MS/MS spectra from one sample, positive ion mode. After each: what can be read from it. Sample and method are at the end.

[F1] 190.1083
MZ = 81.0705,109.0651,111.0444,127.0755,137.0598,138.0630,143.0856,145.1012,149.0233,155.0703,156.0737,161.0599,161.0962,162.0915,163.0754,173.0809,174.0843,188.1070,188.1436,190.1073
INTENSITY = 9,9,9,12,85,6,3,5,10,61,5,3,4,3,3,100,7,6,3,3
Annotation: C8H16NO4+; most likely C8H12O4 as [M+NH4]+. No structure assigned. Estimated probability 0.93. Elutes at 197 s.
Peak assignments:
  81.0705 C6H9+
  109.0651 C7H9O+ (loss of CH7NO3)
  111.0444 C6H7O2+ (loss of C2H9NO2)
  127.0755 C7H11O2+ (loss of CH5NO2)
  137.0598 C8H9O2+ (loss of 2 H2O + NH3)
  155.0703 C8H11O3+ (loss of H2O + NH3)
  173.0809 C8H13O4+ (loss of NH3)
  190.1073 C8H16NO4+ precursor

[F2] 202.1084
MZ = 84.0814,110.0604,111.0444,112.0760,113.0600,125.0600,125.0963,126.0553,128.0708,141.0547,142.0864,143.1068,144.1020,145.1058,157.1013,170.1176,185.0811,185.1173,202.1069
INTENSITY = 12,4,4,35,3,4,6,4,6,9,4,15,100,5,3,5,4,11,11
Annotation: The ion is C9H16NO4+. Estimated probability 1.00. Elutes at 191 s.
Peak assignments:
  84.0814 C5H10N+
  111.0444 C6H7O2+ (loss of C3H9NO2)
  112.0760 C6H10NO+ (loss of C3H6O3)
  125.0963 C8H13O+ (loss of CH3NO3)
  128.0708 C6H10NO2+ (loss of C3H6O2)
  141.0547 C7H9O3+ (loss of C2H7NO)
  143.1068 C8H15O2+ (loss of CHNO2)
  144.1020 C7H14NO2+ (loss of C2H2O2)
  185.0811 C9H13O4+ (loss of NH3)
  202.1069 C9H16NO4+ precursor

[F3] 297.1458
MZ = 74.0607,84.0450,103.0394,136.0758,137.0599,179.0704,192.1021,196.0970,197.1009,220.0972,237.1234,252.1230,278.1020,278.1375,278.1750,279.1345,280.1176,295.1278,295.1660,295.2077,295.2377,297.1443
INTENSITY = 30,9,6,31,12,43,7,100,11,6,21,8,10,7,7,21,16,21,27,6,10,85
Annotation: C14H21N2O5+; most likely C14H20N2O5 as [M+H]+. No structure assigned. Likely class: Carboxylic acids and derivatives. Estimated probability 0.94. Elutes at 193 s.
Candidates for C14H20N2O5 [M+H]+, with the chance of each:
  COC(=O)C(Cc1ccc(O)cc1)NC(=O)C(N)C(C)O (in silico) (14%)
  none of these (86%)
Peak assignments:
  74.0607 C3H8NO+
  84.0450 C4H6NO+
  103.0394 C4H7O3+
  136.0758 C8H10NO+
  137.0599 C8H9O2+
  179.0704 C10H11O3+
  192.1021 C11H14NO2+
  196.0970 C10H14NO3+
  220.0972 C12H14NO3+ (loss of C2H7NO2)
  237.1234 C12H17N2O3+ (loss of C2H4O2)
  252.1230 C13H18NO4+ (loss of CH3NO)
  279.1345 C14H19N2O4+ (loss of H2O)
  280.1176 C14H18NO5+ (loss of NH3)
  297.1443 C14H21N2O5+ precursor

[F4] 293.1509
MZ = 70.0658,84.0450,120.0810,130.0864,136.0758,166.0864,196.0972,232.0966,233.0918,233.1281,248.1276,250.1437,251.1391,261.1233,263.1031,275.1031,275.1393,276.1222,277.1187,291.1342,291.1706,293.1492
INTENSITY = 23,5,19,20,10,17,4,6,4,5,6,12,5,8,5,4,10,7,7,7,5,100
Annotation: The ion is C15H21N2O4+. Estimated probability 0.96. Elutes at 205 s.
Peak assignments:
  70.0658 C4H8N+
  84.0450 C4H6NO+
  120.0810 C8H10N+
  130.0864 C6H12NO2+
  136.0758 C8H10NO+
  166.0864 C9H12NO2+
  196.0972 C10H14NO3+ (loss of C5H7NO)
  232.0966 C13H14NO3+ (loss of C2H7NO)
  233.0918 C12H13N2O3+ (loss of C3H8O)
  233.1281 C13H17N2O2+ (loss of C2H4O2)
  248.1276 C14H18NO3+ (loss of CH3NO)
  250.1437 C14H20NO3+ (loss of HNCO)
  251.1391 C13H19N2O3+ (loss of C2H2O)
  261.1233 C14H17N2O3+ (loss of CH4O)
  263.1031 C13H15N2O4+ (loss of C2H6)
  275.1393 C15H19N2O3+ (loss of H2O)
  276.1222 C15H18NO4+ (loss of NH3)
  277.1187 C14H17N2O4+ (loss of CH4)
  293.1492 C15H21N2O4+ precursor

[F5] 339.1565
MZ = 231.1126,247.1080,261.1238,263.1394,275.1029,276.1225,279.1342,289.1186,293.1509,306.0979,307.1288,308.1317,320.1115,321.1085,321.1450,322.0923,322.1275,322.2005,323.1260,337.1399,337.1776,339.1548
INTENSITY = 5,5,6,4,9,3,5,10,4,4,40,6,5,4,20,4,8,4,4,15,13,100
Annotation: The ion is C16H23N2O6+. Another ion of the same compound would help confirm this. Estimated probability 0.93. Elutes at 202 s.
Peak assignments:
  231.1126 C13H15N2O2+
  247.1080 C13H15N2O3+ (loss of C3H8O3)
  261.1238 C14H17N2O3+ (loss of C2H6O3)
  263.1394 C14H19N2O3+ (loss of C2H4O3)
  275.1029 C14H15N2O4+ (loss of C2H8O2)
  276.1225 C15H18NO4+ (loss of CH5NO2)
  279.1342 C14H19N2O4+ (loss of C2H4O2)
  289.1186 C15H17N2O4+ (loss of CH6O2)
  293.1509 C15H21N2O4+ (loss of CH2O2)
  307.1288 C15H19N2O5+ (loss of CH4O)
  321.1450 C16H21N2O5+ (loss of H2O)
  322.1275 C16H20NO6+ (loss of NH3)
  323.1260 C15H19N2O6+ (loss of CH4)
  339.1548 C16H23N2O6+ precursor

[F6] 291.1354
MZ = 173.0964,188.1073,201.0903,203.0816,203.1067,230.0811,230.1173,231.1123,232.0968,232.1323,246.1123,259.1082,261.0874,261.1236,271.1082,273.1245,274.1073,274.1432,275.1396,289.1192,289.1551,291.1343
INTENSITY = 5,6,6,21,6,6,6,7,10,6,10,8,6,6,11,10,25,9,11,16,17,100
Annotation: The ion is C15H19N2O4+. Estimated probability 0.99. Elutes at 216 s.
Peak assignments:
  173.0964 C12H13O+
  188.1073 C12H14NO+
  201.0903 C13H13O2+ (loss of C2H6N2O2)
  203.0816 C11H11N2O2+ (loss of C4H8O2)
  203.1067 C13H15O2+ (loss of C2H4N2O2)
  230.0811 C13H12NO3+ (loss of C2H7NO)
  230.1173 C14H16NO2+ (loss of CH3NO2)
  231.1123 C13H15N2O2+ (loss of C2H4O2)
  232.0968 C13H14NO3+ (loss of C2H5NO)
  232.1323 C14H18NO2+ (loss of CHNO2)
  246.1123 C14H16NO3+ (loss of CH3NO)
  259.1082 C14H15N2O3+ (loss of CH4O)
  261.0874 C13H13N2O4+ (loss of C2H6)
  261.1236 C14H17N2O3+ (loss of CH2O)
  273.1245 C15H17N2O3+ (loss of H2O)
  274.1073 C15H16NO4+ (loss of NH3)
  291.1343 C15H19N2O4+ precursor

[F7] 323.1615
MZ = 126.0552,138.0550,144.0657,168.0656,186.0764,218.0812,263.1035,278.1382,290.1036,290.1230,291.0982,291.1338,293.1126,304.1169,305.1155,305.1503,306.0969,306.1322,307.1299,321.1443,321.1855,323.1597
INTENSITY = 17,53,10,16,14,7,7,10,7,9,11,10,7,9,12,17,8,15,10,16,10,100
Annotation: The ion is C16H23N2O5+. Estimated probability 0.96. Elutes at 208 s.
Peak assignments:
  126.0552 C6H8NO2+
  138.0550 C7H8NO2+
  144.0657 C6H10NO3+
  168.0656 C8H10NO3+
  186.0764 C8H12NO4+
  218.0812 C12H12NO3+
  263.1035 C13H15N2O4+ (loss of C3H8O)
  278.1382 C15H20NO4+ (loss of CH3NO)
  291.1338 C15H19N2O4+ (loss of CH4O)
  293.1126 C14H17N2O5+ (loss of C2H6)
  305.1503 C16H21N2O4+ (loss of H2O)
  307.1299 C15H19N2O5+ (loss of CH4)
  323.1597 C16H23N2O5+ precursor

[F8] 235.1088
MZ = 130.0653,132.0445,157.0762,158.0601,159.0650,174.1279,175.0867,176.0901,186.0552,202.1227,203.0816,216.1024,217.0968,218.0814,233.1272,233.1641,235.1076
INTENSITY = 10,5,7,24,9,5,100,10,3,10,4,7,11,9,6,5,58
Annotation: The ion is C12H15N2O3+. Estimated probability 1.00. Elutes at 193 s.
Peak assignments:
  130.0653 C9H8N+
  132.0445 C8H6NO+
  157.0762 C10H9N2+ (loss of C2H6O3)
  158.0601 C10H8NO+ (loss of C2H7NO2)
  175.0867 C10H11N2O+ (loss of C2H4O2)
  203.0816 C11H11N2O2+ (loss of CH4O)
  217.0968 C12H13N2O2+ (loss of H2O)
  218.0814 C12H12NO3+ (loss of NH3)
  235.1076 C12H15N2O3+ precursor

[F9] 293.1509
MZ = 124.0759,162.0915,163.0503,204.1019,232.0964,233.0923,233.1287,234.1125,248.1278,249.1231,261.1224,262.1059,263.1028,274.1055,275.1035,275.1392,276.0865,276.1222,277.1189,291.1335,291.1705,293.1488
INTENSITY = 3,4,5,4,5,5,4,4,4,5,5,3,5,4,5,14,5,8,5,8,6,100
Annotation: Best ion formula, uncertain: C15H21N2O4+. Estimated probability 0.89. Elutes at 200 s.
Peak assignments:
  124.0759 C7H10NO+
  162.0915 C10H12NO+
  163.0503 C8H7N2O2+
  204.1019 C12H14NO2+ (loss of C3H7NO2)
  232.0964 C13H14NO3+ (loss of C2H7NO)
  233.0923 C12H13N2O3+ (loss of C3H8O)
  233.1287 C13H17N2O2+ (loss of C2H4O2)
  234.1125 C13H16NO3+ (loss of C2H5NO)
  248.1278 C14H18NO3+ (loss of CH3NO)
  249.1231 C13H17N2O3+ (loss of C2H4O)
  261.1224 C14H17N2O3+ (loss of CH4O)
  263.1028 C13H15N2O4+ (loss of C2H6)
  275.1392 C15H19N2O3+ (loss of H2O)
  276.1222 C15H18NO4+ (loss of NH3)
  277.1189 C14H17N2O4+ (loss of CH4)
  293.1488 C15H21N2O4+ precursor

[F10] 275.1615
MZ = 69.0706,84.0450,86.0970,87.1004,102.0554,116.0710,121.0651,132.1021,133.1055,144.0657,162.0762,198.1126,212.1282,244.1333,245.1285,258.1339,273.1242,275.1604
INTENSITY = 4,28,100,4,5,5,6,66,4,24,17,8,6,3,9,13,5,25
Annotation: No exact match. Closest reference: gamma-Glutamylleucine, CC(C)CC(NC(=O)CCC(N)C(=O)O)C(=O)O ([M+H]+ 261.1445), shifted by +14.0157 (+CH2). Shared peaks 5, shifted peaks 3. Ion C12H23N2O5+, neutral C12H22N2O5. Suggests one more CH2 (methylated form or homolog). Treat the relationship as a lead only. Elutes at 216 s.
Peak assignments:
  84.0450 C4H6NO+
  86.0970 C5H12N+
  102.0554 C4H8NO2+
  116.0710 C5H10NO2+
  132.1021 C6H14NO2+
  144.0657 C6H10NO3+
  198.1126 C10H16NO3+ (loss of C2H7NO2)
  212.1282 C11H18NO3+ (loss of CH5NO2)
  258.1339 C12H20NO5+ (loss of NH3)
  275.1604 C12H23N2O5+ precursor

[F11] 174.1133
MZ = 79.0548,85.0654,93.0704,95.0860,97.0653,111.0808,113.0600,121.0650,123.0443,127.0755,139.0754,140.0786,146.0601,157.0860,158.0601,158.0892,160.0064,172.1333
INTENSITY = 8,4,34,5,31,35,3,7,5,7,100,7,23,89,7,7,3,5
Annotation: The ion is C8H16NO3+. Estimated probability 1.00. Elutes at 193 s.
Peak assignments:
  79.0548 C6H7+ (loss of C2H9NO3)
  93.0704 C7H9+ (loss of CH7NO3)
  95.0860 C7H11+ (loss of CH5NO3)
  97.0653 C6H9O+ (loss of C2H7NO2)
  111.0808 C7H11O+ (loss of CH5NO2)
  121.0650 C8H9O+ (loss of 2 H2O + NH3)
  127.0755 C7H11O2+ (loss of CH5NO)
  139.0754 C8H11O2+ (loss of H2O + NH3)
  157.0860 C8H13O3+ (loss of NH3)

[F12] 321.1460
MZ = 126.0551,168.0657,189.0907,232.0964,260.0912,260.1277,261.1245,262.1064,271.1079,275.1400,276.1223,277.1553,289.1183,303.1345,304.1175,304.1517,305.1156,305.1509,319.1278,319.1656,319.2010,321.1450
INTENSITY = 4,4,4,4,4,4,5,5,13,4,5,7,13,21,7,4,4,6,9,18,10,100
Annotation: The ion is C16H21N2O5+. Estimated probability 0.93. Elutes at 214 s.
Peak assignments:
  126.0551 C6H8NO2+
  168.0657 C8H10NO3+
  189.0907 C12H13O2+
  232.0964 C13H14NO3+ (loss of C3H7NO2)
  260.0912 C14H14NO4+ (loss of C2H7NO)
  260.1277 C15H18NO3+ (loss of CH3NO2)
  261.1245 C14H17N2O3+ (loss of C2H4O2)
  262.1064 C14H16NO4+ (loss of C2H5NO)
  271.1079 C15H15N2O3+ (loss of CH6O2)
  275.1400 C15H19N2O3+ (loss of CH2O2)
  276.1223 C15H18NO4+ (loss of CH3NO)
  277.1553 C15H21N2O3+ (loss of CO2)
  289.1183 C15H17N2O4+ (loss of CH4O)
  303.1345 C16H19N2O4+ (loss of H2O)
  304.1175 C16H18NO5+ (loss of NH3)
  305.1156 C15H17N2O5+ (loss of CH4)
  321.1450 C16H21N2O5+ precursor

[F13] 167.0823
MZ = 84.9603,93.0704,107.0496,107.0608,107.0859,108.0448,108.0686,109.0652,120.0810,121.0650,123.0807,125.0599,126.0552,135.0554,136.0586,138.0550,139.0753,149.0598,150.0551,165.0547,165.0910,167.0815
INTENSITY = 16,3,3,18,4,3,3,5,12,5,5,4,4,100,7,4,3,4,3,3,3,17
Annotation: C8H11N2O2+; most likely C8H10N2O2 as [M+H]+. No structure assigned. Estimated probability 0.98. Elutes at 204 s.
Peak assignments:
  107.0608 C6H7N2+ (loss of C2H4O2)
  109.0652 C7H9O+ (loss of CH2N2O)
  135.0554 C7H7N2O+ (loss of CH4O)
  167.0815 C8H11N2O2+ precursor

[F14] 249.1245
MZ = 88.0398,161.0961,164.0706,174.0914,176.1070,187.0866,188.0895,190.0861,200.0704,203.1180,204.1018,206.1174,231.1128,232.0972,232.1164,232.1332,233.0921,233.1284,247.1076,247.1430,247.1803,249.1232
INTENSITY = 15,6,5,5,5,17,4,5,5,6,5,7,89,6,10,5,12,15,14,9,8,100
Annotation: The ion is C13H17N2O3+. Estimated probability 0.97. Elutes at 191 s.
Peak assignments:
  88.0398 C3H6NO2+
  161.0961 C11H13O+ (loss of C2H4N2O2)
  164.0706 C9H10NO2+ (loss of C4H7NO)
  174.0914 C11H12NO+ (loss of C2H5NO2)
  176.1070 C11H14NO+ (loss of C2H3NO2)
  187.0866 C11H11N2O+ (loss of C2H6O2)
  190.0861 C11H12NO2+ (loss of C2H5NO)
  200.0704 C12H10NO2+ (loss of CH7NO)
  203.1180 C12H15N2O+ (loss of CH2O2)
  204.1018 C12H14NO2+ (loss of CH3NO)
  206.1174 C12H16NO2+ (loss of HNCO)
  231.1128 C13H15N2O2+ (loss of H2O)
  232.0972 C13H14NO3+ (loss of NH3)
  233.0921 C12H13N2O3+ (loss of CH4)
  249.1232 C13H17N2O3+ precursor

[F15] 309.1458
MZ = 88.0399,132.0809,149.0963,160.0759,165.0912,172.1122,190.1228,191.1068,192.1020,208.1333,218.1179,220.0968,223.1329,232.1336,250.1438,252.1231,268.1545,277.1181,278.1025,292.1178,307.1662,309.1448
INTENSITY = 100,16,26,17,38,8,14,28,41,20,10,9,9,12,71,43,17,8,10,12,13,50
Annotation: The ion is C15H21N2O5+. Estimated probability 0.99. Elutes at 217 s.
Peak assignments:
  88.0399 C3H6NO2+
  132.0809 C9H10N+
  149.0963 C10H13O+
  160.0759 C10H10NO+
  165.0912 C10H13O2+
  172.1122 C12H14N+
  190.1228 C12H16NO+
  191.1068 C12H15O2+
  192.1020 C11H14NO2+
  208.1333 C12H18NO2+
  218.1179 C13H16NO2+ (loss of C2H5NO3)
  220.0968 C12H14NO3+ (loss of C3H7NO2)
  223.1329 C13H19O3+ (loss of C2H2N2O2)
  232.1336 C14H18NO2+ (loss of CH3NO3)
  250.1438 C14H20NO3+ (loss of CHNO2)
  252.1231 C13H18NO4+ (loss of C2H3NO)
  277.1181 C14H17N2O4+ (loss of CH4O)
  278.1025 C14H16NO5+ (loss of CH5N)
  292.1178 C15H18NO5+ (loss of NH3)
  309.1448 C15H21N2O5+ precursor

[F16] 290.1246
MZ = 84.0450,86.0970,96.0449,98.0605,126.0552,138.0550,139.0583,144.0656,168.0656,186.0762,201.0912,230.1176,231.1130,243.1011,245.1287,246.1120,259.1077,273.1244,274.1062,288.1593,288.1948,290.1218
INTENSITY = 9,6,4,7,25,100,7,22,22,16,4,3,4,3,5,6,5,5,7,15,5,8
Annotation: The ion is C12H20NO7+. Estimated probability 1.00. Elutes at 209 s.
Candidates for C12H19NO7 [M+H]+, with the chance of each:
  C=C(C)C(=O)OC1OC(CO)C(O)C(O)C1NC(C)=O (13%)
  CC(=O)N(C(=O)C1CC1)C1C(O)OC(CO)C(O)C1O (in silico) (4%)
  C=C(C)C(=O)OCC1OC(O)C(NC(C)=O)C(O)C1O (3%)
  none of these (80%)
Peak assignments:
  84.0450 C4H6NO+
  86.0970 C5H12N+
  98.0605 C5H8NO+
  126.0552 C6H8NO2+
  138.0550 C7H8NO2+
  144.0656 C6H10NO3+
  168.0656 C8H10NO3+
  186.0762 C8H12NO4+
  290.1218 C12H20NO7+ precursor

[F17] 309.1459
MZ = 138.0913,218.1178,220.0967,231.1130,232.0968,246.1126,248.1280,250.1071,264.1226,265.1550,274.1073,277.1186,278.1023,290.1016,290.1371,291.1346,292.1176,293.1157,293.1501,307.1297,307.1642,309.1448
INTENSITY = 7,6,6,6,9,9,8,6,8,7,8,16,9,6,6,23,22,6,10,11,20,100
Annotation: The ion is C15H21N2O5+. Estimated probability 0.98. Elutes at 205 s.
Peak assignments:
  138.0913 C8H12NO+
  218.1178 C13H16NO2+ (loss of C2H5NO3)
  220.0967 C12H14NO3+ (loss of C3H7NO2)
  231.1130 C13H15N2O2+ (loss of C2H6O3)
  232.0968 C13H14NO3+ (loss of C2H7NO2)
  246.1126 C14H16NO3+ (loss of CH5NO2)
  248.1280 C14H18NO3+ (loss of CH3NO2)
  250.1071 C13H16NO4+ (loss of C2H5NO)
  264.1226 C14H18NO4+ (loss of CH3NO)
  265.1550 C14H21N2O3+ (loss of CO2)
  274.1073 C15H16NO4+ (loss of H2O + NH3)
  277.1186 C14H17N2O4+ (loss of CH4O)
  278.1023 C14H16NO5+ (loss of CH5N)
  291.1346 C15H19N2O4+ (loss of H2O)
  292.1176 C15H18NO5+ (loss of NH3)
  309.1448 C15H21N2O5+ precursor

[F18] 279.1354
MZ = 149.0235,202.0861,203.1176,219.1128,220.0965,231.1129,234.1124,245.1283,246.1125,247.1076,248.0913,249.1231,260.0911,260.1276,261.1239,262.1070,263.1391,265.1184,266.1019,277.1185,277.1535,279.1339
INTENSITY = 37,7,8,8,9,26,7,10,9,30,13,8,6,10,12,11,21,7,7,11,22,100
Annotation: Best ion formula, uncertain: C14H19N2O4+. Estimated probability 0.57. Elutes at 217 s.
Peak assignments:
  149.0235 C8H5O3+
  202.0861 C12H12NO2+ (loss of C2H7NO2)
  203.1176 C12H15N2O+ (loss of C2H4O3)
  219.1128 C12H15N2O2+ (loss of C2H4O2)
  220.0965 C12H14NO3+ (loss of C2H5NO)
  231.1129 C13H15N2O2+ (loss of CH4O2)
  234.1124 C13H16NO3+ (loss of CH3NO)
  247.1076 C13H15N2O3+ (loss of CH4O)
  248.0913 C13H14NO4+ (loss of CH5N)
  249.1231 C13H17N2O3+ (loss of CH2O)
  261.1239 C14H17N2O3+ (loss of H2O)
  262.1070 C14H16NO4+ (loss of NH3)
  265.1184 C13H17N2O4+ (loss of CH2)
  279.1339 C14H19N2O4+ precursor

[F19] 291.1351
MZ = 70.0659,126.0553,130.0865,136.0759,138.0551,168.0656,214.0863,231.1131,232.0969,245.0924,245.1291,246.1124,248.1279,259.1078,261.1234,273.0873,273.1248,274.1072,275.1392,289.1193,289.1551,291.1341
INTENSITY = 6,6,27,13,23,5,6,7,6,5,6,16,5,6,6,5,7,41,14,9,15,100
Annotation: The ion is C15H19N2O4+. Estimated probability 0.99. Elutes at 211 s.
Peak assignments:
  70.0659 C4H8N+
  126.0553 C6H8NO2+
  130.0865 C6H12NO2+
  136.0759 C8H10NO+
  138.0551 C7H8NO2+
  168.0656 C8H10NO3+
  214.0863 C13H12NO2+ (loss of C2H7NO2)
  231.1131 C13H15N2O2+ (loss of C2H4O2)
  232.0969 C13H14NO3+ (loss of C2H5NO)
  245.0924 C13H13N2O3+ (loss of C2H6O)
  245.1291 C14H17N2O2+ (loss of CH2O2)
  246.1124 C14H16NO3+ (loss of CH3NO)
  248.1279 C14H18NO3+ (loss of HNCO)
  259.1078 C14H15N2O3+ (loss of CH4O)
  261.1234 C14H17N2O3+ (loss of CH2O)
  273.1248 C15H17N2O3+ (loss of H2O)
  274.1072 C15H16NO4+ (loss of NH3)
  291.1341 C15H19N2O4+ precursor

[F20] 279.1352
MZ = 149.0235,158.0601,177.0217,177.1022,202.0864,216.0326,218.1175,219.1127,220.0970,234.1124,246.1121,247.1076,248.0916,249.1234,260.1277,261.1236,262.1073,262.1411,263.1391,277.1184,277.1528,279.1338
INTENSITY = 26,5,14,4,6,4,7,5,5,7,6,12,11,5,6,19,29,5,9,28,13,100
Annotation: Best ion formula, uncertain: C14H19N2O4+. Estimated probability 0.81. Elutes at 200 s.
Peak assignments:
  149.0235 C8H5O3+
  158.0601 C10H8NO+
  177.1022 C10H13N2O+
  202.0864 C12H12NO2+ (loss of C2H7NO2)
  218.1175 C13H16NO2+ (loss of CH3NO2)
  219.1127 C12H15N2O2+ (loss of C2H4O2)
  220.0970 C12H14NO3+ (loss of C2H5NO)
  234.1124 C13H16NO3+ (loss of CH3NO)
  247.1076 C13H15N2O3+ (loss of CH4O)
  248.0916 C13H14NO4+ (loss of CH5N)
  249.1234 C13H17N2O3+ (loss of CH2O)
  261.1236 C14H17N2O3+ (loss of H2O)
  262.1073 C14H16NO4+ (loss of NH3)
  279.1338 C14H19N2O4+ precursor

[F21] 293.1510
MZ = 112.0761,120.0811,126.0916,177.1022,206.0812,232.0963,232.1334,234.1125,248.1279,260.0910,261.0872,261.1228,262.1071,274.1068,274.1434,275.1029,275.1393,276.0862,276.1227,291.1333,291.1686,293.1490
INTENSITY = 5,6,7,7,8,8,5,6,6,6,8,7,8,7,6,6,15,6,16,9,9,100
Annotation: C15H21N2O4+; most likely C15H20N2O4 as [M+H]+. No structure assigned. Estimated probability 0.74. Elutes at 217 s.
Peak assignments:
  112.0761 C6H10NO+
  120.0811 C8H10N+
  126.0916 C7H12NO+
  177.1022 C10H13N2O+
  206.0812 C11H12NO3+ (loss of C4H9NO)
  232.0963 C13H14NO3+ (loss of C2H7NO)
  232.1334 C14H18NO2+ (loss of CH3NO2)
  234.1125 C13H16NO3+ (loss of C2H5NO)
  248.1279 C14H18NO3+ (loss of CH3NO)
  261.1228 C14H17N2O3+ (loss of CH4O)
  262.1071 C14H16NO4+ (loss of CH5N)
  275.1393 C15H19N2O3+ (loss of H2O)
  276.1227 C15H18NO4+ (loss of NH3)
  293.1490 C15H21N2O4+ precursor

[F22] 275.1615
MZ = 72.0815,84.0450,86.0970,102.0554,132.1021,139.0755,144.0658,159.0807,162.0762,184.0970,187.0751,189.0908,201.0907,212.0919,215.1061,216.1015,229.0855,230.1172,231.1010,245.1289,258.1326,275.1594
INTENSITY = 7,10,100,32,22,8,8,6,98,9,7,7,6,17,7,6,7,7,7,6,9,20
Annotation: C12H23N2O5+; most likely C12H22N2O5 as [M+H]+. No structure assigned. Likely class: Carboxylic acids and derivatives. Estimated probability 0.77. Elutes at 222 s.
Peak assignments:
  72.0815 C4H10N+
  84.0450 C4H6NO+
  86.0970 C5H12N+
  102.0554 C4H8NO2+
  132.1021 C6H14NO2+
  139.0755 C8H11O2+
  144.0658 C6H10NO3+
  159.0807 C11H11O+
  162.0762 C6H12NO4+
  184.0970 C9H14NO3+ (loss of C3H9NO2)
  212.0919 C10H14NO4+ (loss of C2H9NO)
  258.1326 C12H20NO5+ (loss of NH3)
  275.1594 C12H23N2O5+ precursor

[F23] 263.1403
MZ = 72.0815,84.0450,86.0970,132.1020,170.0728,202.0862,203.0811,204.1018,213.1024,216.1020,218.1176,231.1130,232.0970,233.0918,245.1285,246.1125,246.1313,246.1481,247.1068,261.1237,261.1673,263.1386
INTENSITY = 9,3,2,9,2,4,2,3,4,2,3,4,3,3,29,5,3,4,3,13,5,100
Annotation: Best ion formula, uncertain: C14H19N2O3+. Estimated probability 0.66. Elutes at 197 s.
Peak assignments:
  72.0815 C4H10N+
  84.0450 C4H6NO+
  86.0970 C5H12N+
  132.1020 C6H14NO2+
  202.0862 C12H12NO2+ (loss of C2H7NO)
  203.0811 C11H11N2O2+ (loss of C3H8O)
  204.1018 C12H14NO2+ (loss of C2H5NO)
  213.1024 C13H13N2O+ (loss of CH6O2)
  216.1020 C13H14NO2+ (loss of CH5NO)
  218.1176 C13H16NO2+ (loss of CH3NO)
  231.1130 C13H15N2O2+ (loss of CH4O)
  232.0970 C13H14NO3+ (loss of CH5N)
  233.0918 C12H13N2O3+ (loss of C2H6)
  245.1285 C14H17N2O2+ (loss of H2O)
  246.1125 C14H16NO3+ (loss of NH3)
  247.1068 C13H15N2O3+ (loss of CH4)
  263.1386 C14H19N2O3+ precursor

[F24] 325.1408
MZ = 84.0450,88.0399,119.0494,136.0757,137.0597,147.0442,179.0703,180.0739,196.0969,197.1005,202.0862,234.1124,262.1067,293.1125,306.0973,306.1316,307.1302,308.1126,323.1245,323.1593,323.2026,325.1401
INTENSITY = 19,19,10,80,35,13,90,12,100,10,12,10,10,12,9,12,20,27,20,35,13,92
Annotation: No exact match. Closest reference: Glutamyltyrosine, NC(CCC(=O)NC(Cc1ccc(O)cc1)C(=O)O)C(=O)O ([M+H]+ 311.1238), shifted by +14.0157 (+CH2). 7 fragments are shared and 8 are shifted. Formula C15H20N2O6, [M+H]+. The scaffold is a hypothesis. Elutes at 198 s.
Peak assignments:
  84.0450 C4H6NO+
  119.0494 C8H7O+
  136.0757 C8H10NO+
  137.0597 C8H9O2+
  147.0442 C9H7O2+
  179.0703 C10H11O3+
  196.0969 C10H14NO3+
  202.0862 C12H12NO2+
  262.1067 C14H16NO4+ (loss of CH5NO2)
  293.1125 C14H17N2O5+ (loss of CH4O)
  307.1302 C15H19N2O5+ (loss of H2O)
  308.1126 C15H18NO6+ (loss of NH3)
  325.1401 C15H21N2O6+ precursor

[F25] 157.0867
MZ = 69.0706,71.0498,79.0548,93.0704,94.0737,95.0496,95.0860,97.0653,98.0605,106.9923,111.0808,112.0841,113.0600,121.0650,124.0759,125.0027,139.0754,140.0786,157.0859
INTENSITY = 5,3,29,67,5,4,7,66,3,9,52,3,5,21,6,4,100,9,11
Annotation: The ion is C8H13O3+. Estimated probability 1.00. Elutes at 193 s.
Peak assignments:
  69.0706 C5H9+ (loss of C3H4O3)
  79.0548 C6H7+ (loss of C2H6O3)
  93.0704 C7H9+ (loss of CH2O2 + H2O)
  95.0496 C6H7O+ (loss of C2H6O2)
  95.0860 C7H11+ (loss of CH2O3)
  97.0653 C6H9O+ (loss of C2H4O2)
  111.0808 C7H11O+ (loss of CH2O2)
  113.0600 C6H9O2+ (loss of C2H4O)
  121.0650 C8H9O+ (loss of 2 H2O)
  139.0754 C8H11O2+ (loss of H2O)
  157.0859 C8H13O3+ precursor

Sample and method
Listed for the study as a whole: Synechococcus, environmental samples
Mass spectrometer: Q Exactive HF-X
Study design: Interlaboratory comparison of LC-MS analysis of marine dissolved organic matter and algal extracts. Runs are replicate injections of DOM samples and blanks from one lab in positive mode.
Preparation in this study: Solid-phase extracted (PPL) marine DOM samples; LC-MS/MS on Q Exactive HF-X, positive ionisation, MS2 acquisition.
Method: positive mode, MS2, Q Exactive HF-X
Data set: DOM Interlab-LCMS 2021 - lab 18
Accession: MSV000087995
